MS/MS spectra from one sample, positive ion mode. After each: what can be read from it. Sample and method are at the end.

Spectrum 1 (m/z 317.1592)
(149.081,16)[C7H9N4+ loss of C9H12O3] (255.123,10)[C14H15N4O+ loss of C2H6O2] (256.131,12) (256.963,8) (259.118,7)[C13H15N4O2+ loss of C3H6O] (271.118,13)[C14H15N4O2+ loss of C2H6O] (283.119,12)[C15H15N4O2+ loss of CH6O] (287.114,29)[C14H15N4O3+ loss of C2H6] (299.981,6) (301.129,19)[C15H17N4O3+ loss of CH4] (317.160,100)[C16H21N4O3+ precursor]
-> Likely formula C16H20N4O3 ([M+H]+, ion C16H21N4O3+). (p = 0.94). Eluted at 253 s.
Structure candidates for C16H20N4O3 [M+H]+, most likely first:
COc1cc(Cc2cnc(N)nc2N)c2c(c1OC)OC(C)C2, p=9%
COc1cc(C=Cc2c(C)nc(N)nc2N)cc(OC)c1OC (in silico), p=7%
COc1cc(CC=Cc2cnc(N)nc2N)cc(OC)c1OC, p=4%
CC=C(c1cc(OC)c(OC)c(OC)c1)c1cnc(N)nc1N, p=4%
not listed, p=76%

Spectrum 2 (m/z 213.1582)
(70.065,4)[C4H8N+ loss of C7H13NO2] (72.043,6)[C3H6NO+ loss of C8H15NO] (72.080,31)[C4H10N+ loss of C7H11NO2] (84.080,6)[C5H10N+ loss of C6H11NO2] (86.096,25)[C5H12N+ loss of C6H9NO2] (87.099,2) (98.060,3)[C5H8NO+ loss of C6H13NO] (98.096,2)[C6H12N+ loss of C5H9NO2] (100.076,5)[C5H10NO+ loss of C6H11NO] (113.033,2)[C4H5N2O2+ loss of C7H16] (114.090,10)[C6H12NO+ loss of C5H9NO] (140.143,25)[C9H18N+ loss of C2H3NO2] (141.146,2) (154.074,3) (168.137,19)[C10H18NO+ loss of CH3NO] (169.142,2) (185.164,21)[C10H21N2O+ loss of CO] (186.167,2) (211.143,19) (213.159,100)[C11H21N2O2+ precursor]
-> The ion is C11H21N2O2+. (p = 0.92). Eluted at 299 s.

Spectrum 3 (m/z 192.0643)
(77.038,3)[C6H5+ loss of C4H5NO3] (91.053,11)[C7H7+ loss of C3H3NO3] (94.064,10) (99.007,5) (104.049,10)[C7H6N+ loss of C3H4O3] (118.064,11)[C8H8N+ loss of C2H2O3] (120.044,8) (128.048,10)[C9H6N+ loss of CH2O2 + H2O] (132.044,17)[C8H6NO+ loss of C2H4O2] (146.059,100)[C9H8NO+ loss of CH2O2] (147.062,10) (150.054,9) (174.054,14)[C10H8NO2+ loss of H2O] (192.065,14)[C10H10NO3+ precursor]
-> [M+H]+ of C10H9NO3. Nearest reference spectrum (2-oxo-2,3-dihydro-1H-indol-3-yl)acetic acid, O=C(O)CC1C(=O)Nc2ccccc21; the fit is partial, so an isomer is as likely. Eluted at 318 s.

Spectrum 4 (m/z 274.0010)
(179.993,26)[C8H6NS2+ loss of C2H6O2S] (180.997,6) (195.988,10)[C8H6NOS2+ loss of C2H6OS] (196.996,4) (207.988,27)[C9H6NOS2+ loss of CH6OS] (208.996,20) (210.003,9)[C9H8NOS2+ loss of CH4OS] (211.011,52) (212.017,6) (212.972,5) (223.011,100) (224.015,15) (225.007,6) (225.999,7)[C9H8NO2S2+ loss of CH4S] (239.960,7)[C9H6NOS3+ loss of CH6O] (240.968,35) (241.970,5) (255.992,80)[C10H10NOS3+ loss of H2O] (256.995,14) (257.989,8) (258.978,5) (274.002,89)[C10H12NO2S3+ precursor]
-> Likely formula C10H11NO2S3 ([M+H]+, ion C10H12NO2S3+). (p = 0.91). Eluted at 371 s.

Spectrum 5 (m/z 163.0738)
(91.053,20)[C7H7+ loss of C3H4O2] (103.053,5)[C8H7+ loss of C2H4O2] (115.053,40)[C9H7+ loss of CH4O2] (116.059,7) (117.069,100)[C9H9+ loss of CH2O2] (118.072,11) (145.064,10)[C10H9O+ loss of H2O] (163.073,5)[C10H11O2+ precursor]
-> Likely formula C10H10O2 ([M+H]+, ion C10H11O2+). (p = 0.96). Eluted at 418 s.

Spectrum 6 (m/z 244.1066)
(80.049,2) (130.064,2) (171.091,3) (181.076,2) (182.071,10)[C11H8N3+ loss of C2H6O2] (183.078,4) (185.070,3) (196.087,17)[C12H10N3+ loss of CH4O2] (197.094,100) (198.098,19) (200.118,2) (209.071,3) (226.097,45)[C13H12N3O+ loss of H2O] (227.100,6) (244.107,68)[C13H14N3O2+ precursor]
-> Likely formula C13H13N3O2 ([M+H]+, ion C13H14N3O2+). (p = 0.79). Eluted at 494 s.

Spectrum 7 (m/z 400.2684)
(67.054,7)[C5H7+] (72.044,8)[C3H6NO+] (79.054,9)[C6H7+] (81.069,22)[C6H9+] (90.054,100)[C3H8NO2+] (91.055,9) (93.069,11)[C7H9+] (95.085,40)[C7H11+] (107.084,11)[C8H11+] (109.100,15)[C8H13+] (119.048,39)[C8H7O+] (121.100,13)[C9H13+] (123.116,7)[C9H15+] (133.100,7)[C10H13+] (135.116,9)[C10H15+] (147.117,8)[C11H15+] (265.216,13)[C17H29O2+ loss of C4H9NO4] (336.252,21)[C20H34NO3+ loss of CH2O2 + H2O] (354.263,51)[C20H36NO4+ loss of CH2O2] (355.266,10) (382.260,10)[C21H36NO5+ loss of H2O] (400.267,80)[C21H38NO6+ precursor]
-> Likely formula C21H37NO6 ([M+H]+, ion C21H38NO6+). (p = 0.82). Eluted at 553 s.

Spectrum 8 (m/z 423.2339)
(319.224,3) (332.190,3) (347.218,11) (350.200,3) (363.214,3) (391.208,9)[C20H32NaO6+ loss of CH4O] (392.211,2) (423.235,100)[C21H36NaO7+ precursor]
-> Likely formula C21H36O7 ([M+Na]+, ion C21H36NaO7+). (p = 0.92). Eluted at 623 s.

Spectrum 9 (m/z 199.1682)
(69.069,15) (70.065,10) (79.054,15)[C6H7+ loss of C6H16O2] (81.070,29)[C6H9+ loss of C6H14O2] (83.085,47)[C6H11+ loss of C6H12O2] (93.069,21)[C7H9+ loss of C5H14O2] (95.085,31)[C7H11+ loss of C5H12O2] (97.064,20)[C6H9O+ loss of C6H14O] (97.100,34)[C7H13+ loss of C5H10O2] (107.085,36)[C8H11+ loss of C4H12O2] (109.101,9)[C8H13+ loss of C4H10O2] (111.080,20)[C7H11O+ loss of C5H12O] (115.074,8)[C6H11O2+ loss of C6H12] (121.100,24)[C9H13+ loss of C3H10O2] (123.117,10)[C9H15+ loss of C3H8O2] (125.096,19)[C8H13O+ loss of C4H10O] (139.112,11)[C9H15O+ loss of C3H8O] (163.147,100)[C12H19+ loss of 2 H2O] (164.151,13) (181.158,54)[C12H21O+ loss of H2O] (197.127,31) (199.169,10)[C12H23O2+ precursor]
-> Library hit: 3-hydroxylauric acid; C12H24O3; [M+H-H2O]+; CCCCCCCCCC(O)CC(=O)O. Lipid shorthand: FA 12:0;O. Chain isomers are possible. Class: Organic acids and derivatives > Hydroxy acids and derivatives. Eluted at 696 s.

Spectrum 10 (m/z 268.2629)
(69.069,8)[C5H9+ loss of C12H25NO] (81.069,8)[C6H9+ loss of C11H25NO] (83.085,19)[C6H11+ loss of C11H23NO] (86.060,5)[C4H8NO+ loss of C13H26] (93.070,7)[C7H9+ loss of C10H25NO] (95.085,12)[C7H11+ loss of C10H23NO] (97.065,9)[C6H9O+ loss of C11H25N] (97.101,17)[C7H13+ loss of C10H21NO] (100.075,9)[C5H10NO+ loss of C12H24] (107.085,6)[C8H11+ loss of C9H23NO] (109.101,6)[C8H13+ loss of C9H21NO] (111.080,5)[C7H11O+ loss of C10H23N] (111.116,6)[C8H15+ loss of C9H19NO] (114.091,8)[C6H12NO+ loss of C11H22] (121.101,6)[C9H13+ loss of C8H21NO] (128.106,7)[C7H14NO+ loss of C10H20] (135.116,6)[C10H15+ loss of C7H19NO] (142.123,6)[C8H16NO+ loss of C9H18] (149.133,7) (233.226,19)[C17H29+ loss of H2O + NH3] (251.237,26)[C17H31O+ loss of NH3] (268.263,100)[C17H34NO+ precursor]
-> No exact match. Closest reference: FA 18:1 amide ([M+H]+ 282.2791), shifted by -14.0157 (-CH2). So [M+H]+ of C17H33NO. Likely change: one CH2 fewer (demethylated form or lower homolog). The scaffold is a hypothesis. Eluted at 848 s.

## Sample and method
Organism: Burkholderia
Instrument: impact
Preparation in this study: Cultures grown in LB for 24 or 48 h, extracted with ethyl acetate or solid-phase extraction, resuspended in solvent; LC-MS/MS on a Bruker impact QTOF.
Sample: strain: Burkholderia cenocepacia J2315; time: 48 h; medium: LB; extract: ethyl acetate
Study: Burkholderia trimethoprim LB
MassIVE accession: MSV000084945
